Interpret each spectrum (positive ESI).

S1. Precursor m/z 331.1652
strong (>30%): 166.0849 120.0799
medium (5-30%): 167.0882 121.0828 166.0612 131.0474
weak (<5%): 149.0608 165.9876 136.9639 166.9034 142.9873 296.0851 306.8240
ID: [2M+H]+ of Phenylalanine (C9H11NO2); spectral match. NC(Cc1ccccc1)C(=O)O. It comes off at 1.1 min.
Assigned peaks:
120.0799 C8H10N+ phenylalanine immonium
166.0849 C9H12NO2+ (C9H11NO2 lost)

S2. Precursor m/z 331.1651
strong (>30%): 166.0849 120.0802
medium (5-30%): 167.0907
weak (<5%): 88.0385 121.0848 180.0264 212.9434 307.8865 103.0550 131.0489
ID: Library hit: Phenylalanine; C9H11NO2; [2M+H]+; NC(Cc1ccccc1)C(=O)O. It comes off at 1.1 min.
Assigned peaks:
103.0550 C8H7+
120.0802 C8H10N+ phenylalanine immonium
131.0489 C9H7O+
166.0849 C9H12NO2+ (C9H11NO2 lost)

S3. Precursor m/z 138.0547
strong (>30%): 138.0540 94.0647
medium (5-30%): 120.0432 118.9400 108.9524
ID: The ion is C7H8NO2+. It comes off at 1.3 min.
Assigned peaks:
94.0647 C6H8N+ (CO2 lost)
120.0432 C7H6NO+ (H2O lost)
138.0540 C7H8NO2+ (precursor)

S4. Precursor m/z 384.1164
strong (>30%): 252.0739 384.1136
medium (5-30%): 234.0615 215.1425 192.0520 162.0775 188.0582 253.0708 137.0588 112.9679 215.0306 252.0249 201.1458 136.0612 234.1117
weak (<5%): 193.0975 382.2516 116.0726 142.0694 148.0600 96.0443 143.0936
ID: Level 3: C14H17N5O8 | [M+H]+ | S-N6-succinyladenosine or isomer | O=C(O)CC(Nc1ncnc2c1ncn2C1OC(CO)C(O)C1O)C(=O)O. It comes off at 2.1 min.
Assigned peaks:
136.0612 C5H6N5+
148.0600 C5H10NO4+
162.0775 C7H8N5+
188.0582 C10H8N2O2+•
192.0520 C7H6N5O2+ (C7H12O6 lost)
234.0615 C9H8N5O3+ (C5H10O5 lost)
252.0739 C11H12N2O5+•
384.1136 C14H18N5O8+ (precursor)

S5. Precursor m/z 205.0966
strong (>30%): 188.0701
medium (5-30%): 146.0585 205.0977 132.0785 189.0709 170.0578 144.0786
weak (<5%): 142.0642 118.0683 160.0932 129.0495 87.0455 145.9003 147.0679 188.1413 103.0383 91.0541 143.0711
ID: Tryptophan, C11H12N2O2, [M+H]+, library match (level 2). SMILES NC(Cc1c[nH]c2ccccc12)C(=O)O Ambiguous: O=C(O)CNCc1c[nH]c2ccccc12 fits too. Class: Organoheterocyclic compounds > Indoles and derivatives. It comes off at 2.1 min.
Assigned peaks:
188.0701 C11H10NO2+ (NH3 lost)
205.0977 C11H13N2O2+ (precursor)

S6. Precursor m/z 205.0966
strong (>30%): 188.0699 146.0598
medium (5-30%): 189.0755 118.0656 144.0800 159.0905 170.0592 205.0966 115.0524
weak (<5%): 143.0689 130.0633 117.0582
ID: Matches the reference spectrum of Tryptophan. Formula C11H12N2O2, ion [M+H]+, structure NC(Cc1c[nH]c2ccccc12)C(=O)O. Ambiguous: O=C(O)CNCc1c[nH]c2ccccc12 fits too. It comes off at 2.1 min.
Assigned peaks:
118.0656 C8H8N+ (C3H5NO2 lost)
144.0800 C10H10N+ (CH3NO2 lost)
146.0598 C9H8NO+ (C2H5NO lost)
159.0905 C10H11N2+ (CH2O2 lost)
170.0592 C11H8NO+ (H2O + NH3 lost)
188.0699 C11H10NO2+ (NH3 lost)
205.0966 C11H13N2O2+ (precursor)

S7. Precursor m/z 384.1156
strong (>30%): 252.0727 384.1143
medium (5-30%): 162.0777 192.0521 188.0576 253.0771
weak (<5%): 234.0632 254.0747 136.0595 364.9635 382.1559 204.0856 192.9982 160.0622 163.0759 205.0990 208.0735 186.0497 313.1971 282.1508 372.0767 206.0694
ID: Formula C14H17N5O8, ion [M+H]+. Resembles S-N6-succinyladenosine (O=C(O)CC(Nc1ncnc2c1ncn2C1OC(CO)C(O)C1O)C(=O)O) but not peak for peak; possibly an isomer. Class: Purine nucleosides. It comes off at 2.1 min.
Assigned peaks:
136.0595 C4H10NO4+
162.0777 C7H8N5+
163.0759 C10H11O2+
188.0576 C10H8N2O2+•
252.0727 C9H10N5O4+ (C5H8O4 lost)
384.1143 C14H18N5O8+ (precursor)

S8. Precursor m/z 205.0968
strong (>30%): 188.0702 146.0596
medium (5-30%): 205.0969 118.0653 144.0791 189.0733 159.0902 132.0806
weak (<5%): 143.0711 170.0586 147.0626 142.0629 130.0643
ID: Tryptophan, C11H12N2O2, [M+H]+, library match (level 2). SMILES NC(Cc1c[nH]c2ccccc12)C(=O)O The spectrum does not separate it from O=C(O)CNCc1c[nH]c2ccccc12. Class: Indoles and derivatives. It comes off at 2.1 min.
Assigned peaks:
118.0653 C8H8N+ (C3H5NO2 lost)
130.0643 C9H8N+ (C2H5NO2 lost)
132.0806 C9H10N+ (C2H3NO2 lost)
146.0596 C9H8NO+ (C2H5NO lost)
170.0586 C11H8NO+ (H2O + NH3 lost)
188.0702 C11H10NO2+ (NH3 lost)
205.0969 C11H13N2O2+ (precursor)

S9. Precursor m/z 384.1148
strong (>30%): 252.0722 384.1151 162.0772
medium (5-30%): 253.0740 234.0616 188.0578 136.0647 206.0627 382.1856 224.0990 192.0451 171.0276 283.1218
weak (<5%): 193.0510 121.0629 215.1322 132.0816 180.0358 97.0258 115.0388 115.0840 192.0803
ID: Tentative: S-N6-succinyladenosine (C14H17N5O8, [M+H]+), O=C(O)CC(Nc1ncnc2c1ncn2C1OC(CO)C(O)C1O)C(=O)O, or a close isomer. Class: Nucleosides, nucleotides, and analogues > Purine nucleosides. It comes off at 2.1 min.
Assigned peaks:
115.0388 C5H7O3+
162.0772 C7H8N5+
188.0578 C10H8N2O2+•
234.0616 C9H8N5O3+ (C5H10O5 lost)
252.0722 C9H10N5O4+ (C5H8O4 lost)
384.1151 C14H18N5O8+ (precursor)

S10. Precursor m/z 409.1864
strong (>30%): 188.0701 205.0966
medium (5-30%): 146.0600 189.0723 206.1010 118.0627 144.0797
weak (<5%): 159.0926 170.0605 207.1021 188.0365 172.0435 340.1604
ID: The ion is C22H25N4O4+. Likely class: Indoles and derivatives. It comes off at 2.1 min.
Assigned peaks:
144.0797 C10H10N+
146.0600 C9H8NO+
188.0701 C11H10NO2+
205.0966 C11H13N2O2+

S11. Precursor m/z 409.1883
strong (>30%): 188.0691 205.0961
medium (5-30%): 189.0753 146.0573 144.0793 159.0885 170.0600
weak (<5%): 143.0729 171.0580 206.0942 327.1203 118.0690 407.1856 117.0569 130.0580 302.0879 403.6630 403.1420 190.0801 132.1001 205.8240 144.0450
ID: The ion is C22H25N4O4+. It comes off at 2.1 min.
Assigned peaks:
170.0600 C11H8NO+
188.0691 C9H8N4O+•
205.0961 C11H13N2O2+

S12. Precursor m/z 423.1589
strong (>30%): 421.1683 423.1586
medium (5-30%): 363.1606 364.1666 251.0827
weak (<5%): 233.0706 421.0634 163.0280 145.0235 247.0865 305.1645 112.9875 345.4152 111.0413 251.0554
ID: Unassigned. It comes off at 2.7 min.

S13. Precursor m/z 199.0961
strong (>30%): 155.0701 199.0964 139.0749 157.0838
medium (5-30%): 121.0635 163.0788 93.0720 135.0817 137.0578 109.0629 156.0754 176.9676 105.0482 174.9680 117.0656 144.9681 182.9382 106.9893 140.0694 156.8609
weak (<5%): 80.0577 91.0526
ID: The ion is C10H15O4+. It comes off at 2.8 min.
Assigned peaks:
121.0635 C8H9O+ (C2H6O3 lost)
139.0749 C8H11O2+ (C2H4O2 lost)
155.0701 C8H11O3+ (C2H4O lost)
199.0964 C10H15O4+ (precursor)

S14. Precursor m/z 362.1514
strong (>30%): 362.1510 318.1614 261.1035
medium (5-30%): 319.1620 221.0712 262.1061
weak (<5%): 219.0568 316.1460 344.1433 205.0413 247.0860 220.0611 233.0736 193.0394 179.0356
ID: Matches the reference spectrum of Levofloxacin. Formula C18H20FN3O4, ion [M+H]+, structure CC1COc2c(N3CCN(C)CC3)c(F)cc3c(=O)c(C(=O)O)cn1c23. A positional isomer or stereoisomer could give the same spectrum. It comes off at 2.8 min.
Assigned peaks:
205.0413 C10H6FN2O2+ (C8H15NO2 lost)
219.0568 C11H8FN2O2+ (C7H13NO2 lost)
221.0712 C11H10FN2O2+ (C7H11NO2 lost)
261.1035 C14H14FN2O2+ (C4H7NO2 lost)
316.1460 C17H19FN3O2+ (CH2O2 lost)
318.1614 C17H21FN3O2+ (CO2 lost)
362.1510 C18H21FN3O4+ (precursor)

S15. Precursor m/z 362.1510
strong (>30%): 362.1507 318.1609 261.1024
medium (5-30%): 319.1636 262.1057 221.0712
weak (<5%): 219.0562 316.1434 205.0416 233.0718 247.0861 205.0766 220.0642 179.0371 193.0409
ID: Levofloxacin, C18H20FN3O4, [M+H]+, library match (level 2). SMILES CC1COc2c(N3CCN(C)CC3)c(F)cc3c(=O)c(C(=O)O)cn1c23. It comes off at 2.8 min.
Assigned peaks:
193.0409 C9H6FN2O2+ (C9H15NO2 lost)
205.0766 C11H10FN2O+ (C7H11NO3 lost)
219.0562 C11H8FN2O2+ (C7H13NO2 lost)
221.0712 C11H10FN2O2+ (C7H11NO2 lost)
233.0718 C12H10FN2O2+ (C6H11NO2 lost)
316.1434 C17H19FN3O2+ (CH2O2 lost)
318.1609 C17H21FN3O2+ (CO2 lost)
362.1507 C18H21FN3O4+ (precursor)

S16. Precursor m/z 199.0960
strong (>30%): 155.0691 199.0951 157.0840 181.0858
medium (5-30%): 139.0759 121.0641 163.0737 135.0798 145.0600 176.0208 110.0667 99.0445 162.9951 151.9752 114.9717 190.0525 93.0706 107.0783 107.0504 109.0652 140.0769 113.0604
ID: The ion is C10H15O4+. It comes off at 2.8 min.
Assigned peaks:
93.0706 C7H9+ (C3H6O4 lost)
99.0445 C5H7O2+ (C5H8O2 lost)
109.0652 C7H9O+ (C3H6O3 lost)
121.0641 C8H9O+ (C2H6O3 lost)
135.0798 C9H11O+ (CH2O2 + H2O lost)
139.0759 C8H11O2+ (C2H4O2 lost)
155.0691 C8H11O3+ (C2H4O lost)
181.0858 C10H13O3+ (H2O lost)
199.0951 C10H15O4+ (precursor)
Possible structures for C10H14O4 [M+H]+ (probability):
CC1OCC2=C(CCOC2=O)C1CO, p=0.10
floverine, COc1cc(OC)cc(OCCO)c1, p=0.05
O=C1CC2CCCC3(OCCO3)C2O1, p=0.04
not listed, p=0.81

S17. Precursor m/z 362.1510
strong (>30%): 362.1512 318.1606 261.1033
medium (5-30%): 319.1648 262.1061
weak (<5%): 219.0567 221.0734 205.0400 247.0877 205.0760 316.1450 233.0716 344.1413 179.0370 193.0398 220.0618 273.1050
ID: Putatively Levofloxacin (C18H20FN3O4, [M+H]+): n12cc(C(=O)O)c(=O)c3cc(F)c(N4CCN(C)CC4)c(c31)OCC2C. Class: Quinolines and derivatives. It comes off at 2.8 min.
Assigned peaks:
205.0400 C10H6FN2O2+ (C8H15NO2 lost)
205.0760 C11H10FN2O+ (C7H11NO3 lost)
219.0567 C11H8FN2O2+ (C7H13NO2 lost)
233.0716 C12H10FN2O2+ (C6H11NO2 lost)
247.0877 C13H12FN2O2+ (C5H9NO2 lost)
261.1033 C14H14FN2O2+ (C4H7NO2 lost)
316.1450 C17H19FN3O2+ (CH2O2 lost)
318.1606 C17H21FN3O2+ (CO2 lost)
344.1413 C18H19FN3O3+ (H2O lost)
362.1512 C18H21FN3O4+ (precursor)

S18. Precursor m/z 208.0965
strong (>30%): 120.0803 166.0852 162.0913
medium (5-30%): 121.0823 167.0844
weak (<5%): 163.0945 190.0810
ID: Level 2: N-acetylphenylalanine | C11H13NO3 | [M+H]+ | CC(=O)NC(Cc1ccccc1)C(=O)O Stereochemistry is not determined. It comes off at 2.9 min.
Assigned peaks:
120.0803 C8H10N+ phenylalanine immonium
162.0913 C10H12NO+ (CH2O2 lost)
166.0852 C9H12NO2+ (C2H2O lost)

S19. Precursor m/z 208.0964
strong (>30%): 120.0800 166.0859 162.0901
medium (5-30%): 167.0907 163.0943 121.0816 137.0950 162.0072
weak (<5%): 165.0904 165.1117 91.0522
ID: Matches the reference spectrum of N-acetylphenylalanine. Formula C11H13NO3, ion [M+H]+, structure CC(=O)NC(Cc1ccccc1)C(=O)O. (Carboxylic acids and derivatives). It comes off at 2.9 min.
Assigned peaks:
120.0800 C8H10N+ phenylalanine immonium
162.0901 C10H12NO+ (CH2O2 lost)
166.0859 C9H12NO2+ (C2H2O lost)

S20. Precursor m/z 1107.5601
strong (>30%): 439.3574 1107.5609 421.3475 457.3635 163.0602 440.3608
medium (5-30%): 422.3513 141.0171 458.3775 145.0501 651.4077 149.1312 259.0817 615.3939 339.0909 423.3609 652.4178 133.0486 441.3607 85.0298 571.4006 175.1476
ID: Level 3: C53H86O24 | [M+H]+ | CC1(C)CC2C3=CCC4C5(C)CCC(OC6OC(C(=O)O)C(O)C(O)C6OC6OC(CO)C(O)C(O)C6O)C(C)(CO)C5CCC4(C)C3(C)CCC2(C)C(OC2OCC(O)C(OC3OC(CO)C(O)C(O)C3O)C2O)C1O or isomer. Class: Prenol lipids. It comes off at 3.6 min.
Assigned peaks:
141.0171 C6H5O4+
145.0501 C6H9O4+
149.1312 C11H17+
163.0602 C6H11O5+
175.1476 C13H19+
339.0909 C12H19O11+
423.3609 C30H47O+
439.3574 C30H47O2+
615.3939 C29H59O13+
1107.5609 C53H87O24+ (precursor)

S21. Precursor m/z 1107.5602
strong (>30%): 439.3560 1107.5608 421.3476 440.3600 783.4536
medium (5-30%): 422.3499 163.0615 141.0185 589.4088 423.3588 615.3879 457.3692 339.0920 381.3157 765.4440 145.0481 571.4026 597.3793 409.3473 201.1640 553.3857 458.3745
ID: C53H86O24, [M+H]+: CC1(C)CC2C3=CCC4C5(C)CCC(OC6OC(C(=O)O)C(O)C(O)C6OC6OC(CO)C(O)C(O)C6O)C(C)(CO)C5CCC4(C)C3(C)CCC2(C)C(OC2OCC(O)C(OC3OC(CO)C(O)C(O)C3O)C2O)C1O or an isomer (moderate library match). It comes off at 3.7 min.
Assigned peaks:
141.0185 C6H5O4+
201.1640 C15H21+
339.0920 C12H19O11+
381.3157 C27H41O+
439.3560 C30H47O2+
615.3879 C36H55O8+
1107.5608 C53H87O24+ (precursor)

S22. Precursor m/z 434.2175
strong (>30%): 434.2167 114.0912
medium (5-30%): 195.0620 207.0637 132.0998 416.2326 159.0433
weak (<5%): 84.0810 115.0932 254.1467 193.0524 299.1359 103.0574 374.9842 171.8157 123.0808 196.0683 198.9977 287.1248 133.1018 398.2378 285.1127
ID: mycophenolate mofetil, COc1c(C)c2c(c(O)c1CC=C(C)CCC(=O)OCCN1CCOCC1)C(=O)OC2 or a close isomer (C23H31NO7, [M+H]+). Likely class: Isocoumarans. It comes off at 4.0 min.
Assigned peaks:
84.0810 C5H10N+
114.0912 C6H12NO+
123.0808 C8H11O+
159.0433 C10H7O2+
193.0524 C13H7NO+•
207.0637 C11H11O4+
285.1127 C17H17O4+ (C6H15NO3 lost)
434.2167 C23H32NO7+ (precursor)
Possible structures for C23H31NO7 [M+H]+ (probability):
mycophenolate mofetil, COc1c(C)c2c(c(O)c1CC=C(C)CCC(=O)OCCN1CCOCC1)C(=O)OC2, p=0.28
COc1c(O)c2c(c(C)c1CC=C(C)CCC(=O)OCCN1CCOCC1)COC2=O, p=0.21
COc1c(C)c2c(c(O)c1CC=C(C)CCC(=O)OCCN1CCOCC1)C(=O)CO2, p=0.08
COc1c(C)c2c(c(O)c1CC=C(C)CCC(=O)OC(C)N1CCOCC1)C(=O)OC2, p=0.05
not listed, p=0.38

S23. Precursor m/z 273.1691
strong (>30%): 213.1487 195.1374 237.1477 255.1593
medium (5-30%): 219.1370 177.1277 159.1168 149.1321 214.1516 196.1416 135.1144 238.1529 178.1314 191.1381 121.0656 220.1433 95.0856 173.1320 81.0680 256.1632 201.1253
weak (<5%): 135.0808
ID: Ion C14H25O5+, likely [M+H]+ of C14H24O5; structure open. It comes off at 4.1 min.
Assigned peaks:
95.0856 C7H11+ (C7H14O5 lost)
135.0808 C9H11O+ (C5H14O4 lost)
149.1321 C11H17+ (C3H8O5 lost)
159.1168 C12H15+ (C2H10O5 lost)
173.1320 C13H17+ (CH8O5 lost)
177.1277 C12H17O+ (C2H8O4 lost)
195.1374 C12H19O2+ (C2H6O3 lost)
213.1487 C12H21O3+ (C2H4O2 lost)
219.1370 C14H19O2+ (3 H2O lost)
237.1477 C14H21O3+ (2 H2O lost)
255.1593 C14H23O4+ (H2O lost)
Possible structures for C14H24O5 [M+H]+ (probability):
8-[5-(carboxymethyl)oxolan-2-yl]octanoic acid, O=C(O)CCCCCCCC1CCC(CC(=O)O)O1, p=0.26
not listed, p=0.74

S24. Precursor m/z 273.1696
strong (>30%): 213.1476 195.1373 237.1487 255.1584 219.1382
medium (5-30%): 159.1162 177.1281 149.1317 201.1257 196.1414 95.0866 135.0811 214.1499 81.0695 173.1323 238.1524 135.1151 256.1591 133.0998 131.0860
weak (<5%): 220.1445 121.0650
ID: Ion C14H25O5+, likely [M+H]+ of C14H24O5; structure open. It comes off at 4.1 min.
Assigned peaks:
81.0695 C6H9+ (C8H16O5 lost)
121.0650 C8H9O+ (C6H16O4 lost)
131.0860 C10H11+ (C4H14O5 lost)
135.0811 C9H11O+ (C5H14O4 lost)
149.1317 C11H17+ (C3H8O5 lost)
159.1162 C12H15+ (C2H10O5 lost)
173.1323 C13H17+ (CH8O5 lost)
195.1373 C12H19O2+ (C2H6O3 lost)
213.1476 C12H21O3+ (C2H4O2 lost)
219.1382 C14H19O2+ (3 H2O lost)
237.1487 C14H21O3+ (2 H2O lost)
255.1584 C14H23O4+ (H2O lost)
Possible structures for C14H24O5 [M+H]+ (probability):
8-[5-(carboxymethyl)oxolan-2-yl]octanoic acid, O=C(O)CCCCCCCC1CCC(CC(=O)O)O1, p=0.26
not listed, p=0.74

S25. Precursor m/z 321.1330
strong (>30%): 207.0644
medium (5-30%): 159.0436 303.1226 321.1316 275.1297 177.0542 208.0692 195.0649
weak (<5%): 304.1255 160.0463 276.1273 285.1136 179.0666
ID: [M+H]+, C17H20O6, COc1c(C)c2c(c(O)c1CC=C(C)CCC(=O)O)C(=O)OC2, mycophenolic acid [level 2]. Compound class: Isocoumarans. It comes off at 4.5 min.
Assigned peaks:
159.0436 C10H7O2+ (C7H14O4 lost)
177.0542 C10H9O3+ (C7H12O3 lost)
195.0649 C10H11O4+ from *c1c(O)c2c(c(C)c1OC)COC2=O
207.0644 C11H11O4+ from *Cc1c(O)c2c(c(C)c1OC)COC2=O
303.1226 C17H19O5+ (H2O lost)
321.1316 C17H21O6+ (precursor)

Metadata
Species: Homo sapiens
Mass spectrometer: maXis impact HD
Extract: 90% ethanol-water
Material: stool (fecal swab)
Method: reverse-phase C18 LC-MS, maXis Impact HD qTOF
Title: American Gut Phase 1 - Metabolomics
